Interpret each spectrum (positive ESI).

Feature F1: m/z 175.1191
175.1191 100 (precursor); 159.0767 7; 158.0926 25 (C6H12N3O2+ (loss of NH3));
157.1087 5 (C6H13N4O+ (loss of H2O)); 151.0452 3; 145.0346 3;
133.0347 6; 132.0211 38; 130.0976 25 (C5H12N3O+ (loss of CH3NO));
130.0865 6; 128.1071 8; 119.0190 3;
117.0741 4; 116.0707 74 (C5H10NO2+ (loss of CH5N3)); 115.0867 4 (C5H11N2O+ (loss of CH4N2O));
114.0551 3; 113.0710 5 (C5H9N2O+ (loss of CH6N2O)); 112.0870 8 (C5H10N3+ (loss of CH5NO2));
112.0757 3; 103.0241 3; 98.0602 4;
87.0442 6; 84.0809 2; 73.0287 3;
72.0811 6 (C4H10N+ (loss of C2H5N3O2)); 71.0688 3; 70.0655 94 (C4H8N+ (loss of C2H7N3O2));
60.0561 74
Interpretation: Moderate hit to Arginine, C(N)(CCCNC(=N)N)C(=O)O; C6H14N4O2 as [M+H]+. The formula is firmer than the structure. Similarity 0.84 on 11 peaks. Observed at 0.3 min.

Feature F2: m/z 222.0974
204.0868 13 (C8H14NO5+ (loss of H2O)); 186.0762 17 (C8H12NO4+ (loss of 2 H2O)); 169.0692 2;
168.0657 23 (C8H10NO3+ (loss of 3 H2O)); 145.0692 2; 144.0656 30 (C6H10NO3+ (loss of C2H6O3));
139.0585 9; 138.0550 100 (C7H8NO2+ (loss of CH8O4)); 127.0585 4;
127.0390 3 (C6H7O3+ (loss of C2H9NO3)); 126.0550 59 (C6H8NO2+ (loss of C2H8O4)); 109.0285 3 (C6H5O2+ (loss of C2H11NO4));
98.0601 8 (C5H8NO+ (loss of C3H8O5)); 97.0285 3 (C5H5O2+ (loss of C3H11NO4)); 96.0444 6 (C5H6NO+ (loss of C3H10O5));
84.0446 21 (C4H6NO+ (loss of C4H10O5)); 60.0449 4 (C2H6NO+ (loss of C6H10O5))
Interpretation: Level 2: N-acetylglucosamine | C8H15NO6 | [M+H]+ | CC(=O)NC1C(O)OC(CO)C(O)C1O Alternative with the same formula: N-Acetyl-D-Mannosamine (CC(O)=NC(C=O)C(O)C(O)C(O)CO). (Organic oxygen compounds / Organooxygen compounds). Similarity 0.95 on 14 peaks. Observed at 0.3 min.

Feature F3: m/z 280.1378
280.1389 4 (precursor); 263.1317 14; 262.1285 100 (C11H20NO6+ (loss of H2O));
253.0005 4; 245.1215 6; 244.1181 46 (C11H18NO5+ (loss of 2 H2O));
234.9901 6; 234.1339 12 (C10H20NO5+ (loss of CH2O2)); 217.1268 6;
216.1234 49 (C10H18NO4+ (loss of CH2O2 + H2O)); 200.0444 9; 198.1125 13 (C10H16NO3+ (loss of CH6O4));
196.0971 7 (C10H14NO3+ (loss of CH8O4)); 191.0386 9; 186.9690 9;
174.9689 5; 158.9964 4; 150.0914 4 (C9H12NO+ (loss of C2H10O6));
143.0580 4; 130.0864 16 (C6H12NO2+ (loss of C5H10O5)); 127.0390 9 (C6H7O3+ (loss of C5H15NO4));
118.0863 27 (C5H12NO2+ (loss of C6H10O5)); 102.0914 4; 97.0285 8 (C5H5O2+ (loss of C6H17NO5));
85.0286 9 (C4H5O2+ (loss of C7H17NO5)); 84.0810 9 (C5H10N+ (loss of C6H12O7)); 72.0811 22 (C4H10N+);
69.0339 6 (C4H5O+)
Interpretation: C11H22NO7+; most likely C11H21NO7 as [M+H]+. No structure assigned. Likely class: Carboxylic acids and derivatives. Observed at 0.3 min.
Chance of each structure for C11H21NO7 [M+H]+: 0.15 N-(1-Deoxy-1-fructosyl)valine, CC(C)C(NCC1(O)OC(CO)C(O)C1O)C(=O)O | 0.08 CC(C)C(NCC(=O)C(O)C(O)C(O)CO)C(=O)O | 0.07 N-(1-deoxy-fructopyranos-1-yl)-valine betaine, CC(C)C(NCC1(O)OCC(O)C(O)C1O)C(=O)O | 0.70 other

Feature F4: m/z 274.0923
274.0920 11 (precursor); 256.1292 10; 256.0820 21 (C11H14NO6+ (loss of H2O));
255.1344 8; 239.0748 9; 238.0713 62 (C11H12NO5+ (loss of 2 H2O));
229.1187 7; 226.0714 18 (C10H12NO5+ (loss of CH4O2)); 211.1083 12;
210.0761 6 (C10H12NO4+ (loss of CH2O2 + H2O)); 193.0020 8; 192.0656 21 (C10H10NO3+ (loss of CH6O4));
174.9917 10; 164.0711 8 (C9H10NO2+ (loss of C2H6O5)); 163.0283 5;
154.0501 9 (C7H8NO3+ (loss of C4H8O4)); 142.0500 18 (C6H8NO3+ (loss of C5H8O4)); 140.1434 11;
131.0536 6; 130.0500 100 (C5H8NO3+ (loss of C6H8O4)); 127.0389 7 (C6H7O3+ (loss of C5H9NO4));
114.0552 8 (C5H8NO2+ (loss of C6H8O5)); 113.0233 4; 109.0287 14 (C6H5O2+ (loss of C5H11NO5));
97.0286 69 (C5H5O2+ (loss of C6H11NO5)); 84.0446 19 (C4H6NO+ (loss of C7H10O6)); 70.0655 11 (C4H8N+);
58.0656 9 (C3H8N+)
Interpretation: Ion formula C11H16NO7+; adduct and structure open. Likely class: Carboxylic acids and derivatives. Observed at 0.4 min.
Chance of each structure for C11H17NO8 [M+H-H2O]+: 0.12 N-Fructosyl pyroglutamate, O=C(O)C1CCC(=O)N1CC1(O)OC(CO)C(O)C1O | 0.07 O=C(O)C1CCC(=O)N1CC1(O)OCC(O)C(O)C1O | 0.04 O=C(CN1C(=O)CCC1C(=O)O)C(O)C(O)C(O)CO | 0.77 other

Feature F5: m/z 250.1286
250.1297 6 (precursor); 233.1216 13; 232.1182 100 (C10H18NO5+ (loss of H2O));
214.1076 29 (C10H16NO4+ (loss of 2 H2O)); 204.1234 28 (C9H18NO4+ (loss of CH2O2)); 204.0871 16 (C8H14NO5+ (loss of C2H6O));
193.0023 6; 187.1160 11; 186.1126 97 (C9H16NO3+ (loss of CH2O2 + H2O));
186.0766 28 (C8H12NO4+ (loss of C2H8O2)); 174.9918 9; 168.1022 15 (C9H14NO2+ (loss of CH6O4));
168.0659 6 (C8H10NO3+ (loss of C2H10O3)); 163.0283 4; 150.0913 5 (C9H12NO+ (loss of CH8O5));
149.0123 13; 144.0657 13 (C6H10NO3+ (loss of C4H10O3)); 138.0552 17 (C7H8NO2+ (loss of C3H12O4));
131.0578 9; 131.0018 5; 130.0865 5 (C6H12NO2+ (loss of C4H8O4));
126.0551 53 (C6H8NO2+ (loss of C4H12O4)); 118.0862 8 (C5H12NO2+ (loss of C5H8O4)); 85.0285 4;
84.0810 9 (C5H10N+ (loss of C5H10O6)); 84.0446 16 (C4H6NO+ (loss of C6H14O5)); 73.0287 4 (C3H5O2+ (loss of C7H15NO4));
72.0811 19 (C4H10N+ (loss of C6H10O6))
Interpretation: C10H20NO6+; most likely C10H19NO6 as [M+H]+. No structure assigned. Likely class: Carboxylic acids and derivatives. Observed at 0.4 min.
Chance of each structure for C10H19NO6 [M+H]+: 0.14 CC(C)C(NCC1(O)OCC(O)C1O)C(=O)O (in silico) | 0.13 CC(C)C(NCC(=O)C(O)C(O)CO)C(=O)O | 0.04 O=C(O)CCCCNCC1(O)OCC(O)C1O | 0.69 other

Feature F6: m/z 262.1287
262.1282 100 (precursor); 245.0333 30; 244.1176 19 (C11H18NO5+ (loss of H2O));
216.1236 19 (C10H18NO4+ (loss of CH2O2)); 203.0550 10 (C8H11O6+ (loss of C3H9N)); 202.0715 9 (C8H12NO5+ (loss of C3H8O));
193.0018 21; 181.0388 12; 174.9916 31;
163.0280 58; 149.0127 13; 145.0172 11;
144.1019 8 (C7H14NO2+ (loss of C4H6O4)); 130.0867 13 (C6H12NO2+ (loss of C5H8O4)); 130.0500 19 (C5H8NO3+ (loss of C6H12O3));
127.0387 9 (C6H7O3+ (loss of C5H13NO3)); 118.0865 22 (C5H12NO2+ (loss of C6H8O4)); 103.0390 9 (C4H7O3+ (loss of C7H13NO3));
101.0234 8 (C4H5O3+ (loss of C7H15NO3)); 97.0284 11 (C5H5O2+ (loss of C6H15NO4)); 87.0442 19 (C4H7O2+ (loss of C7H13NO4));
86.0966 9 (C5H12N+ (loss of C6H8O6)); 85.0286 98 (C4H5O2+ (loss of C7H15NO4)); 84.0809 14 (C5H10N+ (loss of C6H10O6));
84.0447 17 (C4H6NO+ (loss of C7H14O5)); 72.0812 12 (C4H10N+ (loss of C7H10O6)); 60.0814 21 (C3H10N+);
56.9653 9
Interpretation: acylcarnitine; CAR 4:1;O2; C11H19NO6; [M+H]+. The places of the oxygens and of any double bond are not determined. Co-elutes with F3, which gives this ion as a fragment: possibly formed in the source. Observed at 0.4 min.

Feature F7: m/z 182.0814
182.0813 7 (precursor); 166.0581 6; 165.0547 47 (C9H9O3+ (loss of NH3));
148.0474 2; 147.0441 20 (C9H7O2+ (loss of H2O + NH3)); 137.0792 9;
136.0757 100 (C8H10NO+ (loss of CH2O2)); 124.0474 3; 123.0441 35 (C7H7O2+ (loss of C2H5NO));
119.0492 21 (C8H7O+ (loss of CH5NO2)); 113.9638 3; 95.0493 3 (C6H7O+ (loss of C3H5NO2));
91.0543 6 (C7H7+ (loss of C2H5NO3))
Interpretation: Neutral formula C9H11NO3 ([M+H]+); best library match Tyrosine, SMILES NC(Cc1ccc(O)cc1)C(=O)O. Compound class: Carboxylic acids and derivatives. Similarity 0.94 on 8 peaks. Observed at 0.4 min.

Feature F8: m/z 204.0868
204.0869 5 (precursor); 186.0763 9 (C8H12NO4+ (loss of H2O)); 168.0657 14 (C8H10NO3+ (loss of 2 H2O));
159.1216 3; 158.1178 36; 145.0696 2;
144.0657 28 (C6H10NO3+ (loss of C2H4O2)); 143.0340 3; 139.0586 8;
138.0551 100 (C7H8NO2+ (loss of CH6O3)); 127.0586 2; 127.0390 4;
126.0551 41 (C6H8NO2+ (loss of C2H6O3)); 109.0286 4 (C6H5O2+ (loss of C2H9NO3)); 102.0550 2;
99.0442 2; 98.0602 9 (C5H8NO+ (loss of C3H6O4)); 97.0286 5 (C5H5O2+ (loss of C3H9NO3));
96.0445 8 (C5H6NO+ (loss of C3H8O4)); 86.0966 3; 84.0446 15 (C4H6NO+ (loss of C4H8O4));
81.0337 3; 60.0449 4 (C2H6NO+ (loss of C6H8O4))
Interpretation: Ion formula C8H14NO5+; adduct and structure open. Likely class: Organooxygen compounds. Co-elutes with F5, which gives this ion as a fragment: possibly formed in the source. Observed at 0.4 min.

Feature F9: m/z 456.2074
439.1974 3; 438.1971 25 (C18H32NO11+ (loss of H2O)); 277.1468 11;
276.1439 100 (C12H22NO6+ (loss of C6H12O6)); 272.1110 6; 259.1375 3;
258.1332 39 (C12H20NO5+ (loss of C6H14O7)); 248.1489 5 (C11H22NO5+); 231.1424 2;
230.1391 28 (C11H20NO4+); 212.1277 6 (C11H18NO3+); 210.1129 15 (C11H16NO3+);
164.1074 2; 145.0495 3; 144.1023 7 (C7H14NO2+);
140.0685 3; 132.1019 28 (C6H14NO2+); 127.0393 8 (C6H7O3+);
97.0286 10 (C5H5O2+); 88.0396 10 (C3H6NO2+); 86.0966 20 (C5H12N+);
85.0286 20 (C4H5O2+); 69.0340 6 (C4H5O+)
Interpretation: C18H34NO12+; most likely C18H33NO12 as [M+H]+. No structure assigned. Observed at 0.4 min.
Chance of each structure for C18H33NO12 [M+H]+: 0.23 CC(C)CC(NCC1(O)OCC(O)C(OC2OC(CO)C(O)C(O)C2O)C1O)C(=O)O | 0.13 CC(C)CC(NCC1(O)OC(CO)C(OC2OC(CO)C(O)C(O)C2O)C1O)C(=O)O | 0.64 other

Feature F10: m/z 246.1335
246.1337 58 (precursor); 228.1233 47 (C11H18NO4+ (loss of H2O)); 218.1393 14 (C10H20NO4+ (loss of CO));
201.1320 10; 200.1281 100 (C10H18NO3+ (loss of CH2O2)); 198.9888 16;
182.1176 28 (C10H16NO2+ (loss of CH2O2 + H2O)); 182.0815 17 (C9H12NO3+ (loss of C2H8O2)); 169.0496 7 (C8H9O4+ (loss of C3H11NO));
158.0812 8 (C7H12NO3+ (loss of C4H8O2)); 153.0550 27 (C8H9O3+ (loss of C3H11NO2)); 132.1022 9 (C6H14NO2+ (loss of C5H6O3));
131.0579 29; 130.0864 13 (C6H12NO2+ (loss of C5H8O3)); 130.0500 21 (C5H8NO3+ (loss of C6H12O2));
125.0598 11 (C7H9O2+ (loss of C4H11NO3)); 118.0864 9 (C5H12NO2+ (loss of C6H8O3)); 102.0915 29 (C5H12NO+ (loss of C6H8O4));
102.0551 8 (C4H8NO2+ (loss of C7H12O3)); 99.0442 26 (C5H7O2+ (loss of C6H13NO3)); 89.0235 24 (C3H5O3+ (loss of C8H15NO2));
88.0393 8 (C3H6NO2+ (loss of C8H14O3)); 87.0317 16; 86.0966 32 (C5H12N+ (loss of C6H8O5));
85.0285 11 (C4H5O2+ (loss of C7H15NO3)); 84.0809 15 (C5H10N+ (loss of C6H10O5)); 84.0447 17 (C4H6NO+ (loss of C7H14O4));
72.0811 13 (C4H10N+ (loss of C7H10O5))
Interpretation: Ion formula C11H20NO5+; adduct and structure open. Likely class: Carboxylic acids and derivatives. Observed at 0.4 min.

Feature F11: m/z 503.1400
503.1360 100 (precursor); 342.0885 9; 341.0846 76 (C13H18NaO9+ (loss of C6H10O5));
340.0778 18 (C13H17NaO9+•); 272.2039 4; 185.0421 5 (C6H10NaO5+);
178.0244 6; 177.0158 17 (C7H6NaO4+); 140.0681 20;
73.0289 4 (C3H5O2+)
Interpretation: C19H28NaO14+; most likely C19H28O14 as [M+Na]+. No structure assigned. Observed at 0.5 min.
Chance of each structure for C19H28O14 [M+Na]+: 0.11 COc1cc(O)cc(OC2OC(CO)C(O)C(O)C2O)c1OC1OC(CO)C(O)C(O)C1O (in silico) | 0.04 COc1c(OC2OC(CO)C(O)C(O)C2O)ccc(OC2OC(CO)C(O)C(O)C2O)c1O (in silico) | 0.04 COc1cc(OC2OC(CO)C(O)C(O)C2O)cc(O)c1OC1OC(CO)C(O)C(O)C1O (in silico) | 0.81 other

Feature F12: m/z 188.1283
188.1283 6 (precursor); 171.0634 4; 170.0810 2;
164.9846 7; 153.0912 8 (C9H13O2+ (loss of H2O + NH3)); 143.1264 9;
142.1228 100 (C8H16NO+ (loss of CH2O2)); 125.0960 3; 123.0807 3;
113.9638 2; 113.0599 3; 111.0807 2;
109.0649 5 (C7H9O+ (loss of C2H9NO2)); 100.0759 3; 97.1013 2;
95.0493 13 (C6H7O+ (loss of C3H11NO2)); 93.0700 2; 86.0968 3;
86.0602 12 (C4H8NO+ (loss of C5H10O2)); 84.9599 3; 84.0446 2;
81.0702 2; 74.0604 3; 73.0526 2;
69.0701 2
Interpretation: Ion formula C9H18NO3+; adduct and structure open. Likely class: Carboxylic acids and derivatives. Observed at 0.5 min.

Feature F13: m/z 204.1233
204.1232 4 (precursor); 186.0755 2; 185.0004 3;
179.0496 5; 177.0338 3; 171.0630 18;
168.0657 3; 163.9402 3; 161.0391 7;
159.1214 10; 159.0227 2; 158.1178 100 (C8H16NO2+ (loss of CH2O2));
144.0657 7 (C6H10NO3+ (loss of C3H8O)); 138.0550 16 (C7H8NO2+ (loss of C2H10O2)); 130.0864 8 (C6H12NO2+ (loss of C3H6O2));
126.0551 16 (C6H8NO2+ (loss of C3H10O2)); 99.0442 3; 98.0602 2;
97.0287 3; 96.0445 3; 84.0810 18 (C5H10N+ (loss of C4H8O4));
84.0446 8 (C4H6NO+ (loss of C5H12O3)); 69.0704 3; 60.0450 3
Interpretation: Ion formula C9H18NO4+; adduct and structure open. Likely class: Carboxylic acids and derivatives. Observed at 0.5 min.

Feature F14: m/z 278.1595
261.1528 15; 260.1494 100 (C12H22NO5+ (loss of H2O)); 242.1391 38 (C12H20NO4+ (loss of 2 H2O));
235.1693 9; 232.1553 10 (C11H22NO4+ (loss of CH2O2)); 215.1468 6;
214.1438 49 (C11H20NO3+ (loss of CH2O2 + H2O)); 196.1335 7 (C11H18NO2+ (loss of CH6O4)); 164.9847 6;
161.0188 20; 149.0234 29 (C8H5O3+ (loss of C4H19NO3)); 149.0123 4;
145.0737 15; 144.1022 10 (C7H14NO2+ (loss of C5H10O4)); 140.0690 7;
132.1020 16 (C6H14NO2+ (loss of C6H10O4)); 131.0703 26 (C6H11O3+ (loss of C6H13NO3)); 128.1071 7 (C7H14NO+ (loss of C5H10O5));
127.0630 5; 123.0443 5 (C7H7O2+ (loss of C5H17NO4)); 113.0600 9 (C6H9O2+ (loss of C6H15NO4));
103.0391 22 (C4H7O3+ (loss of C8H17NO3)); 102.0551 7 (C4H8NO2+ (loss of C8H16O4)); 99.0442 8 (C5H7O2+ (loss of C7H17NO4));
88.0395 21 (C3H6NO2+ (loss of C9H18O4)); 86.0966 23 (C5H12N+ (loss of C7H12O6)); 85.0286 9 (C4H5O2+ (loss of C8H19NO4));
57.0705 7 (C4H9+)
Interpretation: C12H24NO6+; most likely C12H23NO6 as [M+H]+. No structure assigned. Observed at 0.5 min.

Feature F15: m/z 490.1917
473.1873 3; 472.1811 16 (C21H30NO11+ (loss of H2O)); 326.1566 2;
311.1319 15; 310.1280 100 (C15H20NO6+ (loss of C6H12O6)); 293.1203 3;
292.1168 31 (C15H18NO5+ (loss of C6H14O7)); 264.1227 20 (C14H18NO4+); 246.1127 4 (C14H16NO3+);
244.0978 11 (C14H14NO3+); 240.9434 2; 211.9170 2;
202.0868 4; 191.9730 2; 179.0890 2;
178.0858 10 (C10H12NO2+); 166.0864 41 (C9H12NO2+); 161.0692 2;
145.0498 3; 140.0685 10; 135.9666 2;
134.8893 2; 132.0811 15 (C9H10N+); 127.0392 11 (C6H7O3+);
120.0811 30 (C8H10N+); 97.0286 11 (C5H5O2+); 85.0287 22 (C4H5O2+);
69.0339 5 (C4H5O+)
Interpretation: C21H32NO12+; most likely C21H31NO12 as [M+H]+. No structure assigned. Likely class: Carboxylic acids and derivatives. Observed at 0.5 min.
Chance of each structure for C21H31NO12 [M+H]+: 0.24 O=C(O)C(Cc1ccccc1)NCC1(O)OCC(O)C(OC2OC(CO)C(O)C(O)C2O)C1O | 0.06 O=C(O)C(Cc1ccccc1)NCC1(O)OC(CO)C(OC2OC(CO)C(O)C(O)C2O)C1O (in silico) | 0.70 other

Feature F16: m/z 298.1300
298.1289 7 (precursor); 281.1210 19; 280.1177 100 (C14H18NO5+ (loss of H2O));
263.1107 9; 262.1071 50 (C14H16NO4+ (loss of 2 H2O)); 252.1228 10 (C13H18NO4+ (loss of CH2O2));
244.0967 4 (C14H14NO3+ (loss of 3 H2O)); 237.1099 4; 235.1158 14;
234.1126 89 (C13H16NO3+ (loss of CH2O2 + H2O)); 216.1028 11 (C13H14NO2+ (loss of CH6O4)); 198.0917 9 (C13H12NO+ (loss of CH8O5));
178.0867 7 (C10H12NO2+ (loss of C4H8O4)); 166.0864 14 (C9H12NO2+ (loss of C5H8O4)); 162.0918 4 (C10H12NO+ (loss of C4H8O5));
156.0814 8 (C11H10N+ (loss of C3H10O6)); 144.0807 13 (C10H10N+ (loss of C4H10O6)); 140.1434 5;
132.0809 19 (C9H10N+ (loss of C5H10O6)); 131.0578 22; 130.0653 7 (C9H8N+ (loss of C5H12O6));
120.0809 41 (C8H10N+ (loss of C6H10O6)); 115.0392 4; 91.0543 12 (C7H7+);
87.0442 25 (C4H7O2+); 87.0318 7; 85.0286 5 (C4H5O2+);
81.0700 9
Interpretation: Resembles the [M+H]+ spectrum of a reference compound (O=CC(NC(Cc1ccccc1)C(=O)O)C(O)C(O)C(O)CO, m/z 328.1391); the precursor differs by -CH2O. (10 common, 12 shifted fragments) So [M+H]+ of C14H19NO6. The formula is firmer than the structure. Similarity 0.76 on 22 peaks. Observed at 0.6 min.

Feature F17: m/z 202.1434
202.1441 21 (precursor); 167.1070 7 (C10H15O2+ (loss of H2O + NH3)); 161.0965 8;
157.1427 10; 156.1386 92 (C9H18NO+ (loss of CH2O2)); 155.9751 7;
155.0704 29; 144.1021 38 (C7H14NO2+ (loss of C3H6O)); 142.0500 9;
141.0542 11; 139.0756 8 (C8H11O2+ (loss of C2H9NO)); 137.0599 20;
131.0535 7; 130.0501 7 (C5H8NO3+ (loss of C5H12)); 125.0600 11 (C7H9O2+ (loss of C3H11NO));
123.0806 8 (C8H11O+ (loss of C2H9NO2)); 121.0649 7 (C8H9O+ (loss of C2H11NO2)); 114.0550 7 (C5H8NO2+ (loss of C5H12O));
109.0650 11 (C7H9O+ (loss of C3H11NO2)); 100.0758 8 (C5H10NO+ (loss of C5H10O2)); 99.0442 24 (C5H7O2+ (loss of C5H13NO));
97.0651 9 (C6H9O+ (loss of C4H11NO2)); 95.0858 8 (C7H11+ (loss of C3H9NO3)); 95.0492 17 (C6H7O+ (loss of C4H13NO2));
93.0701 7 (C7H9+ (loss of C3H11NO3)); 88.0395 100 (C3H6NO2+ (loss of C7H14O)); 86.0602 13 (C4H8NO+ (loss of C6H12O2));
71.0496 8 (C4H7O+ (loss of C6H13NO2))
Interpretation: C10H20NO3+; most likely C10H19NO3 as [M+H]+. No structure assigned. Likely class: Carboxylic acids and derivatives. Observed at 0.6 min.
Chance of each structure for C10H19NO3 [M+H]+: 0.19 CC(=O)CCNC(CC(C)C)C(=O)O (in silico) | 0.04 N-(5-Methyl-3-oxohexyl)alanine, CC(C)CC(=O)CCNC(C)C(=O)O | 0.77 other

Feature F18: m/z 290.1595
290.1599 100 (precursor); 248.9013 5; 231.0860 58 (C10H15O6+ (loss of C3H9N));
229.0264 100; 217.0379 5; 215.0902 4;
213.0762 8 (C10H13O5+ (loss of C3H11NO)); 211.0157 18; 209.1539 4;
185.0000 53; 149.0129 4; 147.0648 4 (C6H11O4+ (loss of C7H13NO2));
129.0550 49 (C6H9O3+ (loss of C7H15NO3)); 127.0867 5; 126.0554 15 (C6H8NO2+ (loss of C7H16O4));
123.0442 5 (C7H7O2+ (loss of C6H17NO4)); 119.0858 4 (C9H11+ (loss of C4H13NO6)); 107.0697 4 (C4H11O3+ (loss of C9H13NO3));
103.0394 5 (C4H7O3+ (loss of C9H17NO3)); 101.0599 23 (C5H9O2+ (loss of C8H15NO4)); 90.9768 17;
89.0602 4 (C4H9O2+); 85.1015 4; 85.0286 92 (C4H5O2+);
84.0812 4 (C5H10N+); 71.0859 9 (C5H11+); 60.0813 25 (C3H10N+);
57.0704 6 (C4H9+)
Interpretation: acylcarnitine; CAR 6:1;O2; C13H23NO6; [M+H]+. Observed at 0.6 min.

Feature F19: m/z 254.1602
237.0741 4; 219.1228 6 (C10H19O5+ (loss of H2O + NH3)); 213.9225 14;
209.1019 25 (C8H17O6+ (loss of C2H7N)); 191.0915 15 (C8H15O5+ (loss of C2H9NO)); 180.9896 10;
165.0890 6; 163.0968 21 (C7H15O4+ (loss of C3H9NO2)); 152.9948 5;
149.1328 4; 149.0597 5; 131.0708 7 (C6H11O3+ (loss of C4H13NO3));
123.1167 5 (C9H15+ (loss of CH9NO6)); 109.1013 4 (C8H13+ (loss of C2H11NO6)); 107.0854 5 (C8H11+ (loss of C2H13NO6));
103.0391 14 (C4H7O3+ (loss of C6H17NO3)); 95.0856 12 (C7H11+ (loss of C3H13NO6)); 93.0701 5 (C7H9+ (loss of C3H15NO6));
89.0597 5 (C4H9O2+ (loss of C6H15NO4)); 87.0442 100 (C4H7O2+ (loss of C6H17NO4)); 84.0809 5;
83.0856 4; 81.0701 14 (C6H9+ (loss of C4H15NO6)); 71.0861 5 (C5H11+ (loss of C5H13NO6));
69.0702 4; 59.0496 4; 58.0657 4;
57.0704 9 (C4H9+ (loss of C6H15NO6))
Interpretation: C10H24NO6+; most likely C10H20O6 as [M+NH4]+. No structure assigned. Observed at 0.6 min.

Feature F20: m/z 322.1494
322.1519 23 (precursor); 305.1416 9; 304.1390 100 (C13H22NO7+ (loss of H2O));
294.9406 8; 287.1314 21; 286.1286 93 (C13H20NO6+ (loss of 2 H2O));
277.1479 8; 276.1442 43 (C12H22NO6+ (loss of CH2O2)); 266.9480 23;
259.1374 26; 258.1333 99 (C12H20NO5+ (loss of CH2O2 + H2O)); 248.9368 27;
248.0760 7 (C9H14NO7+ (loss of C4H10O)); 247.0501 7; 246.9808 8;
240.1235 34 (C12H18NO4+ (loss of CH6O4)); 218.9268 8; 210.9211 9;
210.1130 7 (C11H16NO3+ (loss of C2H8O5)); 201.0440 12; 192.9103 9;
177.0067 11; 164.1063 6 (C10H14NO+ (loss of C3H10O7)); 149.0129 13;
126.0551 7 (C6H8NO2+ (loss of C7H16O6)); 111.0446 9 (C6H7O2+); 86.0965 22 (C5H12N+);
81.0338 11 (C5H5O+)
Interpretation: C13H24NO8+; most likely C13H23NO8 as [M+H]+. No structure assigned. Likely class: Carboxylic acids and derivatives. Observed at 0.7 min.

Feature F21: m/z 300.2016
284.1786 3; 283.1753 40 (C12H27O7+ (loss of NH3)); 281.2267 2;
281.1223 8; 263.1105 4; 241.1028 2;
239.1490 2; 237.1326 3; 235.1171 3;
219.1227 9 (C10H19O5+ (loss of C2H11NO2)); 181.0497 4; 177.1126 15;
173.1331 2; 157.0830 2; 134.0897 2;
133.0859 46 (C6H13O3+ (*CCOCCOCCO)); 120.0813 2; 119.0854 2;
109.1009 2; 95.0855 4; 93.0698 2;
89.0599 100 (C4H9O2+ (*CCOCCO)); 87.0441 22 (C4H7O2+); 85.0649 2;
81.0703 11 (C6H9+)
Interpretation: Best structure, with high confidence: Hexaethylene glycol, OCCOCCOCCOCCOCCOCCO (C12H26O7, [M+NH4]+). Likely class: Organooxygen compounds. Observed at 0.7 min.
Chance of each structure for C12H26O7 [M+NH4]+: 0.90 Hexaethylene glycol, OCCOCCOCCOCCOCCOCCO | 0.10 other

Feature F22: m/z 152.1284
135.1017 3; 117.0911 10 (C6H13O2+ (loss of H2O + NH3)); 112.0282 10;
111.0806 5; 111.0443 2; 105.0387 3;
95.0492 7; 93.0204 2; 89.0599 7 (C4H9O2+ (loss of C2H9NO));
84.0152 5; 60.0530 4; 59.0497 100 (C3H7O+ (loss of C3H11NO2));
57.0341 3
Interpretation: C6H18NO3+; most likely C6H14O3 as [M+NH4]+. No structure assigned. Likely class: Organooxygen compounds. Observed at 0.7 min.
Chance of each structure for C6H14O3 [M+NH4]+: 0.11 poly(propylene glycol) macromolecule, CC(O)COC(C)CO | 0.07 1,1'-oxydi-2-propanol, CC(O)COCC(C)O | 0.82 other

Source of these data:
Organism or sample type: Homo sapiens
Instrument: Q Exactive
This injection: method: C18 reverse phase, positive ESI, Q Exactive; time: day 3; extract: ethanol-water (9:1); material: feces
Tags: SEED, untargeted metabolomics, fecal
